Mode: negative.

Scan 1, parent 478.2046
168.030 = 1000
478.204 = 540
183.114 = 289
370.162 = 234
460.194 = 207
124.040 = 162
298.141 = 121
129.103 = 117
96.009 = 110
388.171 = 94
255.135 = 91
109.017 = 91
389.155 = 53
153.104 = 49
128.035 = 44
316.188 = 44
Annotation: C19H32N3O11-; most likely C19H33N3O11 as [M-H]-. No structure assigned. Likely class: Carboxylic acids and derivatives. Estimated probability 0.97. Retention time: 0.9 min. CE 30.
Peaks: m/z 96.009 C4H2NO2-; m/z 124.040 C6H6NO2-; m/z 128.035 C5H6NO3-; m/z 129.103 C6H13N2O-; m/z 153.104 C8H13N2O-; m/z 168.030 C7H6NO4-; m/z 183.114 C9H15N2O2-; m/z 255.135 C12H19N2O4-; m/z 298.141 C13H20N3O5-; m/z 316.188 C14H26N3O5-; m/z 370.162 C16H24N3O7-; m/z 388.171 C16H26N3O8- (C3H6O3 lost); m/z 460.194 C19H30N3O10- (H2O lost); m/z 478.204 C19H32N3O11- precursor

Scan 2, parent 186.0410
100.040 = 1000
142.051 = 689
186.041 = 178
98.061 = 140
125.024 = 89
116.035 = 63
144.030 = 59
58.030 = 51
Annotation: C7H8NO5-; most likely C7H9NO5 as [M-H]-. No structure assigned. Estimated probability 0.96. Retention time: 0.9 min. CE 30.
Peaks: m/z 58.030 C2H4NO-; m/z 98.061 C5H8NO- (C2O4 lost); m/z 100.040 C4H6NO2- (C3H2O3 lost); m/z 116.035 C4H6NO3- (C3H2O2 lost); m/z 125.024 C6H5O3- (CH3NO2 lost); m/z 142.051 C6H8NO3- (CO2 lost); m/z 144.030 C5H6NO4- (C2H2O lost); m/z 186.041 C7H8NO5- precursor
Possible structures for C7H9NO5 [M-H]- (probability): 2-acetamidopent-2-enedioic acid, CC(=O)NC(=CCC(=O)O)C(=O)O 18%; Macpca, O=C(O)CC(=O)NC1(C(=O)O)CC1 15%; not listed 67%

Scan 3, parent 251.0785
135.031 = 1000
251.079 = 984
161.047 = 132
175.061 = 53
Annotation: The ion is C10H11N4O4-. Estimated probability 1.00. Retention time: 0.9 min. CE 30.
Peaks: m/z 135.031 C5H3N4O-; m/z 161.047 C7H5N4O- (C3H6O3 lost); m/z 251.079 C10H11N4O4- precursor

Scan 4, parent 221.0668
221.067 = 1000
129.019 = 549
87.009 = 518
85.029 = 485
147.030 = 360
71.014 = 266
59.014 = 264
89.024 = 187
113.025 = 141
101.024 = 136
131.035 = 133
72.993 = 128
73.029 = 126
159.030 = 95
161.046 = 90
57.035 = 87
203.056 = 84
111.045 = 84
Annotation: The ion is C8H13O7-. Estimated probability 1.00. Retention time: 0.9 min. CE 30.
Peaks: m/z 57.035 C3H5O-; m/z 59.014 C2H3O2-; m/z 71.014 C3H3O2-; m/z 72.993 C2HO3-; m/z 73.029 C3H5O2-; m/z 85.029 C4H5O2-; m/z 87.009 C3H3O3-; m/z 89.024 C3H5O3-; m/z 101.024 C4H5O3-; m/z 111.045 C6H7O2-; m/z 113.025 C5H5O3-; m/z 129.019 C5H5O4- (C3H8O3 lost); m/z 131.035 C5H7O4- (C3H6O3 lost); m/z 147.030 C5H7O5- (C3H6O2 lost); m/z 159.030 C6H7O5- (C2H6O2 lost); m/z 161.046 C6H9O5- (C2H4O2 lost); m/z 203.056 C8H11O6- (H2O lost); m/z 221.067 C8H13O7- precursor

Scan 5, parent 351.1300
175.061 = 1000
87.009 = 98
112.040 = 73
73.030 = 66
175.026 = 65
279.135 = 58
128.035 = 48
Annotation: The ion is C14H23O10-. Estimated probability 1.00. Retention time: 0.9 min. CE 30.
Peaks: m/z 73.030 C3H5O2-; m/z 87.009 C3H3O3-; m/z 175.061 C7H11O5-

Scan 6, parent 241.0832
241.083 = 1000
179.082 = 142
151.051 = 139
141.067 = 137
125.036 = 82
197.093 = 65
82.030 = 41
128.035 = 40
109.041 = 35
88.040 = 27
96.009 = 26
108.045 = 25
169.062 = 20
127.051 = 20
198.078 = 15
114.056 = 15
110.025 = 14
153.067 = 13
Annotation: The ion is C10H13N2O5-. Estimated probability 0.99. Retention time: 0.9 min. CE 30.
Peaks: m/z 82.030 C4H4NO-; m/z 88.040 C3H6NO2-; m/z 96.009 C4H2NO2-; m/z 108.045 C6H6NO-; m/z 109.041 C5H5N2O-; m/z 110.025 C5H4NO2-; m/z 114.056 C5H8NO2-; m/z 125.036 C5H5N2O2-; m/z 127.051 C5H7N2O2-; m/z 128.035 C5H6NO3-; m/z 141.067 C6H9N2O2-; m/z 151.051 C7H7N2O2- (C3H6O3 lost); m/z 153.067 C7H9N2O2- (C3H4O3 lost); m/z 169.062 C7H9N2O3- (C3H4O2 lost); m/z 179.082 C9H11N2O2- (CH2O3 lost); m/z 197.093 C9H13N2O3- (CO2 lost); m/z 198.078 C9H12NO4- (HNCO lost); m/z 241.083 C10H13N2O5- precursor

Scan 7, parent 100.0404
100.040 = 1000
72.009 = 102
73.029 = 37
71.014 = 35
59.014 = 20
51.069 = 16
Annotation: The ion is C4H6NO2-. Estimated probability 1.00. Retention time: 0.9 min. CE 30.
Peaks: m/z 59.014 C2H3O2- (C2H3N lost); m/z 71.014 C3H3O2- (CH3N lost); m/z 72.009 C2H2NO2- (C2H4 lost); m/z 73.029 C3H5O2- (HCN lost); m/z 100.040 C4H6NO2- precursor

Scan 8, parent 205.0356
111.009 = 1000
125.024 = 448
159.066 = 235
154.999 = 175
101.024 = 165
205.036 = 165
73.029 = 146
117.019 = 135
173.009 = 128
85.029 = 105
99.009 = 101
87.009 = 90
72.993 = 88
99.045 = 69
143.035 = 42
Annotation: The ion is C7H9O7-. Estimated probability 1.00. Retention time: 0.9 min. CE 30.
Peaks: m/z 72.993 C2HO3-; m/z 73.029 C3H5O2-; m/z 85.029 C4H5O2-; m/z 87.009 C3H3O3-; m/z 99.009 C4H3O3-; m/z 99.045 C5H7O2-; m/z 101.024 C4H5O3-; m/z 111.009 C5H3O3- (C2H6O4 lost); m/z 117.019 C4H5O4- (C3H4O3 lost); m/z 125.024 C6H5O3- (CH4O4 lost); m/z 143.035 C6H7O4- (CH2O3 lost); m/z 173.009 C6H5O6- (CH4O lost); m/z 205.036 C7H9O7- precursor

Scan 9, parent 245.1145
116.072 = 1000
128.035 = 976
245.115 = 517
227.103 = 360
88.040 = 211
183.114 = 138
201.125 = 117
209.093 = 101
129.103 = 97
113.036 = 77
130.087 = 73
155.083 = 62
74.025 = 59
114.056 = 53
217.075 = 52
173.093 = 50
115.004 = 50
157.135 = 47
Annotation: The ion is C10H17N2O5-. Estimated probability 1.00. Retention time: 0.9 min. CE 30.
Peaks: m/z 74.025 C2H4NO2-; m/z 88.040 C3H6NO2-; m/z 113.036 C4H5N2O2-; m/z 114.056 C5H8NO2-; m/z 115.004 C4H3O4-; m/z 116.072 C5H10NO2-; m/z 128.035 C5H6NO3-; m/z 129.103 C6H13N2O-; m/z 130.087 C6H12NO2-; m/z 155.083 C7H11N2O2- (C3H6O3 lost); m/z 157.135 C8H17N2O- (C2O4 lost); m/z 173.093 C7H13N2O3- (C3H4O2 lost); m/z 183.114 C9H15N2O2- (CH2O3 lost); m/z 201.125 C9H17N2O3- (CO2 lost); m/z 209.093 C10H13N2O3- (2 H2O lost); m/z 227.103 C10H15N2O4- (H2O lost); m/z 245.115 C10H17N2O5- precursor

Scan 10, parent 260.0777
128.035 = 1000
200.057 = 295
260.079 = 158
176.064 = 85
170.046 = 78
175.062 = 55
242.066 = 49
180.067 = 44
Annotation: The ion is C10H14NO7-. Likely class: Carboxylic acids and derivatives. Estimated probability 1.00. Retention time: 0.9 min. CE 30.
Peaks: m/z 128.035 C5H6NO3-; m/z 170.046 C7H8NO4- (C3H6O3 lost); m/z 175.062 C7H11O5- (C3H3NO2 lost); m/z 180.067 C9H10NO3- (CH4O4 lost); m/z 200.057 C8H10NO5- (C2H4O2 lost); m/z 260.079 C10H14NO7- precursor

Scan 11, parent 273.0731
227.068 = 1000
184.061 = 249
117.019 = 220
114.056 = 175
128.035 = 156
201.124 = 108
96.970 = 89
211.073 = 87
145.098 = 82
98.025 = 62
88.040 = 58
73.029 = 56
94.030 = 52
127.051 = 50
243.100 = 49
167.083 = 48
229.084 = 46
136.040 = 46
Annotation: The ion is C10H13N2O7-. Estimated probability 1.00. Retention time: 0.9 min. CE 30.
Peaks: m/z 73.029 C3H5O2-; m/z 88.040 C3H6NO2-; m/z 94.030 C5H4NO-; m/z 98.025 C4H4NO2-; m/z 114.056 C5H8NO2-; m/z 117.019 C4H5O4-; m/z 127.051 C5H7N2O2-; m/z 128.035 C5H6NO3-; m/z 136.040 C7H6NO2-; m/z 167.083 C8H11N2O2-; m/z 184.061 C8H10NO4- (C2H3NO3 lost); m/z 227.068 C9H11N2O5- (CH2O2 lost); m/z 229.084 C9H13N2O5- (CO2 lost)

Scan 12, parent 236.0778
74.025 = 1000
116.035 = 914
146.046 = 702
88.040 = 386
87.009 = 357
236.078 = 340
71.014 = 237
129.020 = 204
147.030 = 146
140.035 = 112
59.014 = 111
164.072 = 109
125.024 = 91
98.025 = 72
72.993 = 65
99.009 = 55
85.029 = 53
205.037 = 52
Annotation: The ion is C8H14NO7-. Estimated probability 1.00. Retention time: 0.9 min. CE 30.
Peaks: m/z 59.014 C2H3O2-; m/z 71.014 C3H3O2-; m/z 72.993 C2HO3-; m/z 74.025 C2H4NO2-; m/z 85.029 C4H5O2-; m/z 87.009 C3H3O3-; m/z 88.040 C3H6NO2-; m/z 98.025 C4H4NO2-; m/z 99.009 C4H3O3-; m/z 116.035 C4H6NO3-; m/z 125.024 C6H5O3-; m/z 129.020 C5H5O4-; m/z 140.035 C6H6NO3- (C2H8O4 lost); m/z 146.046 C5H8NO4- (C3H6O3 lost); m/z 147.030 C5H7O5- (C3H7NO2 lost); m/z 236.078 C8H14NO7- precursor

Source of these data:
Acquired on: Thermo Scientific Q Exactive Plus
